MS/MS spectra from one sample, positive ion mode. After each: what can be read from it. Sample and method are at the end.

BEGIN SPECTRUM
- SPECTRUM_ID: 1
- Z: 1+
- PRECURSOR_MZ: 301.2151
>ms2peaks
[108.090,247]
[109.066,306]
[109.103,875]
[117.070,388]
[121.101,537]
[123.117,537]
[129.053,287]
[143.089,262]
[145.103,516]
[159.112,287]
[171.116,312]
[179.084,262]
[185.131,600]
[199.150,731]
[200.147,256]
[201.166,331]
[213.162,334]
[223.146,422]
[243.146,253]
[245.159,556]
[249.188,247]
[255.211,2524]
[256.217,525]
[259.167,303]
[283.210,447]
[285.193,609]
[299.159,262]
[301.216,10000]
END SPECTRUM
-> Composition C20H29O2+; not identified further. Estimated probability 0.99. Retention time: 5.3 min.
Annotated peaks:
- 259.167: C17H23O2+ (loss of C3H6)
- 255.211: C19H27+ (loss of CH2O2)
- 223.146: C17H19+ (loss of C3H10O2)
- 213.162: C16H21+ (loss of C4H8O2)
- 201.166: C15H21+
- 199.150: C15H19+
- 185.131: C14H17+
- 171.116: C13H15+
- 123.117: C9H15+
- 121.101: C9H13+
- 117.070: C9H9+
- 109.103: C8H13+
- 109.066: C7H9O+

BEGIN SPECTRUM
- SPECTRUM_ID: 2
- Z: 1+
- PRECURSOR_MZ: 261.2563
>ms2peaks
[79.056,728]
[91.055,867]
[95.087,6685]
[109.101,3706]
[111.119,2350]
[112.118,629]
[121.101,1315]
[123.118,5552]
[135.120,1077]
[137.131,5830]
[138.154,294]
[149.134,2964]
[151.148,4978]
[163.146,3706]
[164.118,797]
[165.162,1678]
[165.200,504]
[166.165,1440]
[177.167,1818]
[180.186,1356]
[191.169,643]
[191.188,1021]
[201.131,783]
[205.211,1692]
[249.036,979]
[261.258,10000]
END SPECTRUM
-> Composition C19H33+; not identified further. Estimated probability 1.00. Retention time: 7.7 min.
Annotated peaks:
- 261.258: C19H33+ precursor
- 165.162: C12H21+ (loss of C7H12)
- 163.146: C12H19+ (loss of C7H14)
- 151.148: C11H19+
- 149.134: C11H17+
- 137.131: C10H17+
- 123.118: C9H15+
- 121.101: C9H13+
- 109.101: C8H13+
- 95.087: C7H11+
- 91.055: C7H7+

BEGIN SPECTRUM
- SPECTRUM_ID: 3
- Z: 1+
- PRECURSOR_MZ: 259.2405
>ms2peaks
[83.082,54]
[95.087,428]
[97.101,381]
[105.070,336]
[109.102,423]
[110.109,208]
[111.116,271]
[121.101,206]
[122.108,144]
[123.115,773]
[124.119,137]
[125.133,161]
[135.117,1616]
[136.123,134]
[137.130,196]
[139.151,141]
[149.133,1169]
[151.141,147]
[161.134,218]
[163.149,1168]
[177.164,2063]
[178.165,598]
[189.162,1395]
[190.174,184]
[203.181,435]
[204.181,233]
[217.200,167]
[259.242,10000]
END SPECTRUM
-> Composition C19H31+; not identified further. Estimated probability 0.99. Retention time: 7.3 min.
Annotated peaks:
- 259.242: C19H31+ precursor
- 203.181: C15H23+ (loss of C4H8)
- 189.162: C14H21+ (loss of C5H10)
- 177.164: C13H21+ (loss of C6H10)
- 163.149: C12H19+ (loss of C7H12)
- 161.134: C12H17+ (loss of C7H14)
- 149.133: C11H17+
- 135.117: C10H15+
- 125.133: C9H17+
- 123.115: C9H15+
- 121.101: C9H13+
- 111.116: C8H15+
- 109.102: C8H13+
- 105.070: C8H9+
- 97.101: C7H13+
- 95.087: C7H11+

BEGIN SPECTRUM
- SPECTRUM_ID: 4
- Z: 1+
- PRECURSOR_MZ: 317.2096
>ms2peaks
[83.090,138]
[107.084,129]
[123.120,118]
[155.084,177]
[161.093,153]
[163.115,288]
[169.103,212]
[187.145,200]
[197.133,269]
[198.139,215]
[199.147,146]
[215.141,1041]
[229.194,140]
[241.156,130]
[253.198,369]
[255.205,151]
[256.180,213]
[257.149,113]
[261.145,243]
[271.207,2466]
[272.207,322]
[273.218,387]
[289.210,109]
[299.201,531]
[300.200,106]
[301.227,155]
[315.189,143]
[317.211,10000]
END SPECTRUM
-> Composition C20H29O3+; not identified further. Estimated probability 1.00. Retention time: 5.1 min.
Annotated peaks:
- 317.211: C20H29O3+ precursor
- 299.201: C20H27O2+ (loss of H2O)
- 273.218: C19H29O+ (loss of CO2)
- 271.207: C19H27O+ (loss of CH2O2)
- 253.198: C19H25+ (loss of CH2O2 + H2O)
- 241.156: C17H21O+ (loss of C3H8O2)
- 229.194: C17H25+ (loss of C3H4O3)
- 215.141: C15H19O+
- 199.147: C15H19+
- 197.133: C15H17+
- 155.084: C12H11+
- 107.084: C8H11+

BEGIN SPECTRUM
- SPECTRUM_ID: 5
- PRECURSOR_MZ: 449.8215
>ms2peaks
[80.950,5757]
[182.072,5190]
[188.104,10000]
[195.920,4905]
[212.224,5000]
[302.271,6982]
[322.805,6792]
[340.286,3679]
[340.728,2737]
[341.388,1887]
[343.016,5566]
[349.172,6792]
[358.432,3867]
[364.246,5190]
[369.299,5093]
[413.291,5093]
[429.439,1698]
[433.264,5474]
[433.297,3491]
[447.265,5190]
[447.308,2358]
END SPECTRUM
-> Not annotated. Retention time: 7.8 min.

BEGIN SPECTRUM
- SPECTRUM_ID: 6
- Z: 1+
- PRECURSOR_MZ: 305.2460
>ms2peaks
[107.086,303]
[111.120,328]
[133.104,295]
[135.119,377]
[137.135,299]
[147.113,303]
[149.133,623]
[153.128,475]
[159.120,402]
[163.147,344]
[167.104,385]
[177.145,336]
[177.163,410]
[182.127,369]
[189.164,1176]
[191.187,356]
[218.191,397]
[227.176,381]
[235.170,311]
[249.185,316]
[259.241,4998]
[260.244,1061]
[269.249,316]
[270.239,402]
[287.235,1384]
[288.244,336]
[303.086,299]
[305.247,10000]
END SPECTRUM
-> Composition C20H33O2+; not identified further. Estimated probability 0.99. Retention time: 7.3 min.
Annotated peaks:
- 305.247: C20H33O2+ precursor
- 287.235: C20H31O+ (loss of H2O)
- 259.241: C19H31+ (loss of CH2O2)
- 249.185: C16H25O2+ (loss of C4H8)
- 235.170: C15H23O2+ (loss of C5H10)
- 227.176: C17H23+ (loss of C3H10O2)
- 189.164: C14H21+
- 177.163: C13H21+
- 163.147: C12H19+
- 153.128: C10H17O+
- 149.133: C11H17+
- 107.086: C8H11+

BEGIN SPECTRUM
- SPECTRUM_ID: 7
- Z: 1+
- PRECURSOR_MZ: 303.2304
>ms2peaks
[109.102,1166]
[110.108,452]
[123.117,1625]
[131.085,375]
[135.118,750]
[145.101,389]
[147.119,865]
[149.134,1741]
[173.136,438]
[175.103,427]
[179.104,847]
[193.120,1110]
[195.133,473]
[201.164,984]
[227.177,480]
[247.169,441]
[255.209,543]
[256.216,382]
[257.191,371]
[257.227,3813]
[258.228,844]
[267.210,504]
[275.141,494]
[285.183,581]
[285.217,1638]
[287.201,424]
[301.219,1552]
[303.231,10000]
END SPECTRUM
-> Composition C20H31O2+; not identified further. Likely class: Prenol lipids. Estimated probability 1.00. Retention time: 5.3 min.
Annotated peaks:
- 303.231: C20H31O2+ precursor
- 287.201: C19H27O2+ (loss of CH4)
- 267.210: C20H27+ (loss of 2 H2O)
- 257.227: C19H29+ (loss of CH2O2)
- 257.191: C18H25O+ (loss of C2H6O)
- 255.209: C19H27+ (loss of CH4O2)
- 247.169: C16H23O2+ (loss of C4H8)
- 227.177: C17H23+ (loss of C3H8O2)
- 201.164: C15H21+
- 193.120: C12H17O2+
- 149.134: C11H17+
- 145.101: C11H13+
- 135.118: C10H15+
- 131.085: C10H11+
- 123.117: C9H15+
- 109.102: C8H13+

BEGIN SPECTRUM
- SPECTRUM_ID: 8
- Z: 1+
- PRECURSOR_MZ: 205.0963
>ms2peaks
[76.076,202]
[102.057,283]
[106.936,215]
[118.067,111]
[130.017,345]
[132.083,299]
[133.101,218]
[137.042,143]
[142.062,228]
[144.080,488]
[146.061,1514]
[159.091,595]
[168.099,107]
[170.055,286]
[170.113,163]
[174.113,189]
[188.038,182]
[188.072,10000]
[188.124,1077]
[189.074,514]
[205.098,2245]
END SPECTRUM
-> Tryptophan, C11H12N2O2, [M+H]+, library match (level 2). SMILES NC(Cc1c[nH]c2ccccc12)C(=O)O The isomer O=C(O)CNCc1c[nH]c2ccccc12 fits about as well. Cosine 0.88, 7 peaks. Retention time: 1.2 min.
Annotated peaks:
- 205.098: C11H13N2O2+ precursor
- 188.072: C11H10NO2+ (loss of NH3)
- 159.091: C10H11N2+ (loss of CH2O2)
- 146.061: C9H8NO+ (loss of C2H5NO)
- 144.080: C10H10N+ (loss of CH3NO2)
- 118.067: C8H8N+ (loss of C3H5NO2)

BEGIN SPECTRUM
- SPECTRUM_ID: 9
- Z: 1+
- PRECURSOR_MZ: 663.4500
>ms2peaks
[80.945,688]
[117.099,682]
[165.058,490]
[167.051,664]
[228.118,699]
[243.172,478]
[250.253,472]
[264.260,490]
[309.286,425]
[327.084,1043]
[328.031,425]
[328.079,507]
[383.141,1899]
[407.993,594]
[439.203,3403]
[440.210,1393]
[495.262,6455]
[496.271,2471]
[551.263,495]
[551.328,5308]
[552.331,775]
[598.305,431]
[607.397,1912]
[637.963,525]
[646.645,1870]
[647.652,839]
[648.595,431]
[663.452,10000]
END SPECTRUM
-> Composition C42H64O4P+; not identified further. Likely class: Organic phosphoric acids and derivatives. Estimated probability 0.95. Retention time: 9.4 min.
Annotated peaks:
- 663.452: C42H64O4P+ precursor
- 607.397: C38H56O4P+ (loss of C4H8)
- 551.328: C34H48O4P+
- 495.262: C30H40O4P+
- 439.203: C26H32O4P+
- 383.141: C22H24O4P+
- 243.172: C17H23O+

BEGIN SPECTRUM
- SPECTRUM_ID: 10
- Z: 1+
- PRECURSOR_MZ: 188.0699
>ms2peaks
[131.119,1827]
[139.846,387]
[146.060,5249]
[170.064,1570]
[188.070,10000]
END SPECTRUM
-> Composition C11H10NO2+; not identified further. Estimated probability 0.96. Retention time: 1.1 min.
Annotated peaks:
- 188.070: C11H10NO2+ precursor
- 146.060: C9H8NO+ (loss of C2H2O)

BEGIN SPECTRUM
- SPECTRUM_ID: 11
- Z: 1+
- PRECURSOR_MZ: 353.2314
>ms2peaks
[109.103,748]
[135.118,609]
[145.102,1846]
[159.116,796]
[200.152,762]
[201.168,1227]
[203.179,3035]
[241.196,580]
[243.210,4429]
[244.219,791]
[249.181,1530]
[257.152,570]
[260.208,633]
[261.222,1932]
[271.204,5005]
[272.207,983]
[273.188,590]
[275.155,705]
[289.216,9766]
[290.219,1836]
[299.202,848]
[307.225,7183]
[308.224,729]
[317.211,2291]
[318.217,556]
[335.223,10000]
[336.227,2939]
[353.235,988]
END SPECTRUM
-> Composition C20H33O5+; not identified further. Estimated probability 1.00. Retention time: 4.5 min.
Annotated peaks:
- 353.235: C20H33O5+ precursor
- 335.223: C20H31O4+ (loss of H2O)
- 317.211: C20H29O3+ (loss of 2 H2O)
- 307.225: C19H31O3+ (loss of CH2O2)
- 299.202: C20H27O2+ (loss of 3 H2O)
- 289.216: C19H29O2+ (loss of CH2O2 + H2O)
- 271.204: C19H27O+ (loss of CH6O4)
- 261.222: C18H29O+ (loss of C2H4O4)
- 257.152: C17H21O2+ (loss of C3H12O3)
- 243.210: C18H27+
- 241.196: C18H25+
- 203.179: C15H23+
- 159.116: C12H15+
- 145.102: C11H13+
- 135.118: C10H15+
- 109.103: C8H13+

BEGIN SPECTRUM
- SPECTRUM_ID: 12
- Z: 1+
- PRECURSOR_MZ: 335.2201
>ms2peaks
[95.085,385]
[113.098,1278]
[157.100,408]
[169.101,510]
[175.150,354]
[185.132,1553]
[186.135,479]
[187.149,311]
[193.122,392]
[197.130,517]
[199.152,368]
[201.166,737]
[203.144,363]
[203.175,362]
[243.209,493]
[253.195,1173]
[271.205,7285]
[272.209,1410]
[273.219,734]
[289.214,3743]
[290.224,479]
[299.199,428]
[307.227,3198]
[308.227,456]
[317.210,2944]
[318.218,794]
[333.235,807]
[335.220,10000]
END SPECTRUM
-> Best ion formula, uncertain: C20H31O4+. Estimated probability 0.80. Retention time: 4.9 min.
Annotated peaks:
- 335.220: C20H31O4+ precursor
- 317.210: C20H29O3+ (loss of H2O)
- 307.227: C19H31O3+ (loss of CO)
- 299.199: C20H27O2+ (loss of 2 H2O)
- 289.214: C19H29O2+ (loss of CH2O2)
- 273.219: C19H29O+ (loss of CH2O3)
- 271.205: C19H27O+ (loss of CH2O2 + H2O)
- 253.195: C19H25+ (loss of CH6O4)
- 243.209: C18H27+ (loss of C2H4O4)
- 203.144: C14H19O+
- 201.166: C15H21+
- 193.122: C12H17O2+
- 187.149: C14H19+
- 185.132: C14H17+
- 175.150: C13H19+
- 169.101: C13H13+
- 157.100: C12H13+
- 113.098: C7H13O+
- 95.085: C7H11+

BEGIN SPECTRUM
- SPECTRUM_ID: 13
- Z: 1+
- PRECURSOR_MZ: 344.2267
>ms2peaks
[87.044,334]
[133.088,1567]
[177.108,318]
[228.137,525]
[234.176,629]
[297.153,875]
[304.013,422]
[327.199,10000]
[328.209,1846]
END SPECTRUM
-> heptaethylene glycol, OCCOCCOCCOCCOCCOCCOCCO; C14H30O8, [M+NH4]+. No standard was run. Likely class: Organooxygen compounds. Estimated probability 0.93. Retention time: 2.2 min.
Candidates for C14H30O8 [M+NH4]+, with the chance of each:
- heptaethylene glycol, OCCOCCOCCOCCOCCOCCOCCO (0.93)
- none of these (0.07)
Annotated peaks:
- 327.199: C14H31O8+ (loss of NH3)

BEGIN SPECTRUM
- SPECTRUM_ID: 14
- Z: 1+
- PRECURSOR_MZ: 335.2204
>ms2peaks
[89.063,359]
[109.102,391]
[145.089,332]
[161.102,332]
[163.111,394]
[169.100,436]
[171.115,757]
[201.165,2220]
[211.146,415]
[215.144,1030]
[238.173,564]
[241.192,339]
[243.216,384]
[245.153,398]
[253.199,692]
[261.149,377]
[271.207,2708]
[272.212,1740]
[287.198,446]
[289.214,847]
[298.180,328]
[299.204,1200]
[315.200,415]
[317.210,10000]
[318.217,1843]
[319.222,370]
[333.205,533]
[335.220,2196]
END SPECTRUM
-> Likely formula C20H30O4 ([M+H]+, ion C20H31O4+). Estimated probability 0.92. Retention time: 5.1 min.
Candidates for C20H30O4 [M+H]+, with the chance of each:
- CC(C)C1(O)C=C2C(=O)CC3C(C)(C(=O)O)CCCC3(C)C2CC1 (0.07)
- CC(C)C1=C(O)C2=CCC3C(C)(C(=O)O)CCCC3(C)C2CC1O (0.06)
- none of these (0.87)
Annotated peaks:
- 335.220: C20H31O4+ precursor
- 317.210: C20H29O3+ (loss of H2O)
- 289.214: C19H29O2+ (loss of CH2O2)
- 287.198: C19H27O2+ (loss of CH4O2)
- 271.207: C19H27O+ (loss of CH2O2 + H2O)
- 215.144: C15H19O+
- 201.165: C15H21+
- 171.115: C13H15+
- 169.100: C13H13+

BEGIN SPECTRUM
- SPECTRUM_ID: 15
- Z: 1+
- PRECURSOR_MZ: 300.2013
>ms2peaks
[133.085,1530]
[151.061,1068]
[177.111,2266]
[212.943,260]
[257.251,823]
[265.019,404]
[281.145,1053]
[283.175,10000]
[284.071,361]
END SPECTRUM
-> Composition C12H30NO7+; not identified further. This ion alone may not settle the call. Estimated probability 0.92. Retention time: 1.9 min.
Annotated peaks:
- 283.175: C12H27O7+ (loss of NH3)
- 151.061: C5H11O5+
- 133.085: C6H13O3+

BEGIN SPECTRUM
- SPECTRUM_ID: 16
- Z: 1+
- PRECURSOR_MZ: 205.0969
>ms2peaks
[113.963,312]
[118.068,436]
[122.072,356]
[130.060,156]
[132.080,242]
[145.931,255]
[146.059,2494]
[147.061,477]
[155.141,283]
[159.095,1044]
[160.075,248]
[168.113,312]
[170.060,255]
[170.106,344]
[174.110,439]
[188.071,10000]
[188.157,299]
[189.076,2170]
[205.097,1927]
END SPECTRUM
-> Formula C11H12N2O2, ion [M+H]+. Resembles Tryptophan (NC(Cc1c[nH]c2ccccc12)C(=O)O) but not peak for peak; possibly an isomer. Could also be O=C(O)CNCc1c[nH]c2ccccc12. Compound class: Organoheterocyclic compounds / Indoles and derivatives. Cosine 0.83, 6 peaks. Retention time: 1.3 min.
Annotated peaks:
- 205.097: C11H13N2O2+ precursor
- 188.071: C11H10NO2+ (loss of NH3)
- 170.060: C11H8NO+ (loss of H2O + NH3)
- 146.059: C9H8NO+ (loss of C2H5NO)
- 132.080: C9H10N+ (loss of C2H3NO2)

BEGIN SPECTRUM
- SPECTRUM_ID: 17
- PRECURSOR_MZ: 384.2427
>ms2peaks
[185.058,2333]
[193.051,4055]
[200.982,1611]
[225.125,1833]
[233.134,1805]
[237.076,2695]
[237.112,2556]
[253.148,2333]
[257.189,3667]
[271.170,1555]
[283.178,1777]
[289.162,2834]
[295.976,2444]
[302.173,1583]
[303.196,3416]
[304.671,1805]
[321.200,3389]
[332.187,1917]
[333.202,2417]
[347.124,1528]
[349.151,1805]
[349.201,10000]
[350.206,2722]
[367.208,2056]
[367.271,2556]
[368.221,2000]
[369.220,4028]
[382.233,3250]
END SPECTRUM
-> Unknown. Retention time: 4.2 min.

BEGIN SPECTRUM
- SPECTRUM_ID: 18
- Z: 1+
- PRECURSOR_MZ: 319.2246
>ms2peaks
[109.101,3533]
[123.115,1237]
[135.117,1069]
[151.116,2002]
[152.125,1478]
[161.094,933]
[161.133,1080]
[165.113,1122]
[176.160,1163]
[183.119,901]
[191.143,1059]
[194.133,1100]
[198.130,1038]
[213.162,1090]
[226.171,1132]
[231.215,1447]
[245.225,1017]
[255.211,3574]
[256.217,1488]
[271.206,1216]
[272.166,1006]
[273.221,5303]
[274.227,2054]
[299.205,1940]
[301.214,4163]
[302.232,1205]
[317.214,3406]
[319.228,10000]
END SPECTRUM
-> Composition C20H31O3+; not identified further. Estimated probability 0.90. Retention time: 5.2 min.
Annotated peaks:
- 319.228: C20H31O3+ precursor
- 301.214: C20H29O2+ (loss of H2O)
- 273.221: C19H29O+ (loss of CH2O2)
- 271.206: C19H27O+ (loss of CH4O2)
- 255.211: C19H27+ (loss of CH2O2 + H2O)
- 245.225: C18H29+ (loss of C2H2O3)
- 213.162: C16H21+
- 191.143: C13H19O+
- 161.133: C12H17+
- 135.117: C10H15+
- 123.115: C9H15+
- 109.101: C8H13+

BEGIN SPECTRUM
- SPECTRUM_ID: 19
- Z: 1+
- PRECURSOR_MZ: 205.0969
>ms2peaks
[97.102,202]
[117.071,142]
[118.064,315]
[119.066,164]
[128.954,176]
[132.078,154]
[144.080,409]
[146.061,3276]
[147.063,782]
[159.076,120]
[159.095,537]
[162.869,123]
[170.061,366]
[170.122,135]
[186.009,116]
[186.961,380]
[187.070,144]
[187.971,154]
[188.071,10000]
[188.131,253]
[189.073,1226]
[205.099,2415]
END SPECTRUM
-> Neutral formula C11H12N2O2 ([M+H]+); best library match Tryptophan, SMILES NC(Cc1c[nH]c2ccccc12)C(=O)O. The isomer O=C(O)CNCc1c[nH]c2ccccc12 fits about as well. Compound class: Organoheterocyclic compounds > Indoles and derivatives. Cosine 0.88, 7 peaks. Retention time: 1.4 min.
Annotated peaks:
- 205.099: C11H13N2O2+ precursor
- 188.071: C11H10NO2+ (loss of NH3)
- 170.061: C11H8NO+ (loss of H2O + NH3)
- 146.061: C9H8NO+ (loss of C2H5NO)
- 144.080: C10H10N+ (loss of CH3NO2)
- 118.064: C8H8N+ (loss of C3H5NO2)

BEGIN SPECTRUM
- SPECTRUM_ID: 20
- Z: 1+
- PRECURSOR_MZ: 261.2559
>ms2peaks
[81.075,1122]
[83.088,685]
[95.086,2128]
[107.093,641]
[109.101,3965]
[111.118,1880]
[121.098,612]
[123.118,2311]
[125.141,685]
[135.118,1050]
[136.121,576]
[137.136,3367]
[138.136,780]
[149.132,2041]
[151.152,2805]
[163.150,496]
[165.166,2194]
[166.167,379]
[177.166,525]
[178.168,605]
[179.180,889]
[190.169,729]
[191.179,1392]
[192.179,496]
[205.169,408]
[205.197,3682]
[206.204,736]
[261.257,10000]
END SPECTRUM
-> Composition C19H33+; not identified further. Estimated probability 1.00. Retention time: 7.7 min.
Annotated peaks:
- 261.257: C19H33+ precursor
- 205.197: C15H25+ (loss of C4H8)
- 191.179: C14H23+ (loss of C5H10)
- 179.180: C13H23+ (loss of C6H10)
- 163.150: C12H19+ (loss of C7H14)
- 149.132: C11H17+
- 135.118: C10H15+
- 123.118: C9H15+
- 111.118: C8H15+
- 109.101: C8H13+
- 95.086: C7H11+

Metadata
Source: Homo sapiens
MS platform: maXis
Preparation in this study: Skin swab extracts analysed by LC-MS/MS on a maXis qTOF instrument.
Material: skin swab extract
Study: skin swabs
Tags: skin swabs, lesions
